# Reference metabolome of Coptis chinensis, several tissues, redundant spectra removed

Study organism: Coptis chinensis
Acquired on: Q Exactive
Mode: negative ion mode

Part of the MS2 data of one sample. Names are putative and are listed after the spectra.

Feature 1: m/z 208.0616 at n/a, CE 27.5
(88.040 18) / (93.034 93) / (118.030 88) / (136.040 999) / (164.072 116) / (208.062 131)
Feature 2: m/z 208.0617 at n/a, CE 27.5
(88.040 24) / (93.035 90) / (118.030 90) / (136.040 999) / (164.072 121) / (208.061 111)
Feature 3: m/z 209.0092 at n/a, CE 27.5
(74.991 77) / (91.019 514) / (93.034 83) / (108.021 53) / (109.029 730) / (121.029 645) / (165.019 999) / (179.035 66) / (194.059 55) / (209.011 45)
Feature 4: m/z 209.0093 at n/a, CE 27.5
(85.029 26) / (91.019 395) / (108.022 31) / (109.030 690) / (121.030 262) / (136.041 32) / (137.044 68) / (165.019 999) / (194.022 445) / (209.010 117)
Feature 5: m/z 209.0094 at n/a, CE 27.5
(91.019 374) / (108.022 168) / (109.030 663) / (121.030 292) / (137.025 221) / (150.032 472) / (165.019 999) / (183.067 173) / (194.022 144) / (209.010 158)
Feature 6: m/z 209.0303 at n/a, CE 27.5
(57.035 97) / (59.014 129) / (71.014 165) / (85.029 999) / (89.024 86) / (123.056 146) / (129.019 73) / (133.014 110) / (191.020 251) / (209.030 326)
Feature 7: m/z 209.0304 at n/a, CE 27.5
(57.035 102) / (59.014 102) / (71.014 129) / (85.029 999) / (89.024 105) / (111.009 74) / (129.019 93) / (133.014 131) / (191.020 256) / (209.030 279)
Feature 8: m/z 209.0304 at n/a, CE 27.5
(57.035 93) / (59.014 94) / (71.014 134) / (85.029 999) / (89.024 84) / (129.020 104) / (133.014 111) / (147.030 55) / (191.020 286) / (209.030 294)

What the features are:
1 (208.0616): The ion is C10H10NO4-.
Fragment ions: 93.034 C6H5O- (C4H5NO3 lost); 118.030 C7H4NO- (C3H6O3 lost); 136.040 C7H6NO2- (C3H4O2 lost); 164.072 C9H10NO2- (CO2 lost); 208.062 C10H10NO4- precursor
2 (208.0617): The ion is C10H10NO4-.
Fragment ions: 93.035 C6H5O- (C4H5NO3 lost); 118.030 C7H4NO- (C3H6O3 lost); 136.040 C7H6NO2- (C3H4O2 lost); 164.072 C9H10NO2- (CO2 lost); 208.061 C10H10NO4- precursor
3 (209.0092): C9H5O6-; most likely C9H6O6 as [M-H]-. No structure assigned.
Possible structures for C9H6O6 [M-H]- (probability): 1,3-benzodioxole-4,5-dicarboxylic acid, O=C(O)c1ccc2c(c1C(=O)O)OCO2 18%; Trimesic acid, O=C(O)c1cc(C(=O)O)cc(C(=O)O)c1 4%; none of these 78%
Fragment ions: 93.034 C6H5O- (C3O5 lost); 109.029 C6H5O2- (C3O4 lost); 121.029 C7H5O2- (C2O4 lost); 165.019 C8H5O4- (CO2 lost); 209.011 C9H5O6- precursor
4 (209.0093): C9H5O6-; most likely C9H6O6 as [M-H]-. No structure assigned.
Possible structures for C9H6O6 [M-H]- (probability): 1,3-benzodioxole-4,5-dicarboxylic acid, O=C(O)c1ccc2c(c1C(=O)O)OCO2 18%; Trimesic acid, O=C(O)c1cc(C(=O)O)cc(C(=O)O)c1 4%; none of these 78%
Fragment ions: 109.030 C6H5O2- (C3O4 lost); 121.030 C7H5O2- (C2O4 lost); 165.019 C8H5O4- (CO2 lost); 209.010 C9H5O6- precursor
5 (209.0094): C9H5O6-; most likely C9H6O6 as [M-H]-. No structure assigned.
Possible structures for C9H6O6 [M-H]- (probability): 1,3-benzodioxole-4,5-dicarboxylic acid, O=C(O)c1ccc2c(c1C(=O)O)OCO2 18%; Trimesic acid, O=C(O)c1cc(C(=O)O)cc(C(=O)O)c1 4%; none of these 78%
Fragment ions: 108.022 C6H4O2-•; 109.030 C6H5O2- (C3O4 lost); 121.030 C7H5O2- (C2O4 lost); 137.025 C7H5O3- (C2O3 lost); 165.019 C8H5O4- (CO2 lost); 209.010 C9H5O6- precursor
6 (209.0303): Mucic acid, C6H10O8, [M-H]-, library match (level 2). SMILES O=C(O)C(O)C(O)C(O)C(O)C(=O)O.
Fragment ions: 57.035 C3H5O- (C3H4O7 lost); 59.014 C2H3O2- acetate or sugar cross-ring ion; 71.014 C3H3O2- (C3H6O6 lost); 85.029 C4H5O2- (C2H4O6 lost); 89.024 C3H5O3- (C3H4O5 lost); 129.019 C5H5O4- (CH4O4 lost); 133.014 C4H5O5- (C2H4O3 lost); 191.020 C6H7O7- (H2O lost); 209.030 C6H9O8- precursor
7 (209.0304): Putatively Mucic acid (C6H10O8, [M-H]-): OC(C(O)C(=O)O)C(O)C(O)C(=O)O.
Fragment ions: 57.035 C3H5O- (C3H4O7 lost); 59.014 C2H3O2- acetate or sugar cross-ring ion; 71.014 C3H3O2- (C3H6O6 lost); 85.029 C4H5O2- (C2H4O6 lost); 89.024 C3H5O3- (C3H4O5 lost); 129.019 C5H5O4- (CH4O4 lost); 133.014 C4H5O5- (C2H4O3 lost); 191.020 C6H7O7- (H2O lost); 209.030 C6H9O8- precursor
8 (209.0304): Putatively Mucic acid (C6H10O8, [M-H]-): O=C(O)C(O)C(O)C(O)C(O)C(=O)O.
Fragment ions: 57.035 C3H5O- (C3H4O7 lost); 59.014 C2H3O2- acetate or sugar cross-ring ion; 71.014 C3H3O2- (C3H6O6 lost); 85.029 C4H5O2- (C2H4O6 lost); 89.024 C3H5O3- (C3H4O5 lost); 129.020 C5H5O4- (CH4O4 lost); 133.014 C4H5O5- (C2H4O3 lost); 147.030 C5H7O5- (CH2O3 lost); 191.020 C6H7O7- (H2O lost); 209.030 C6H9O8- precursor
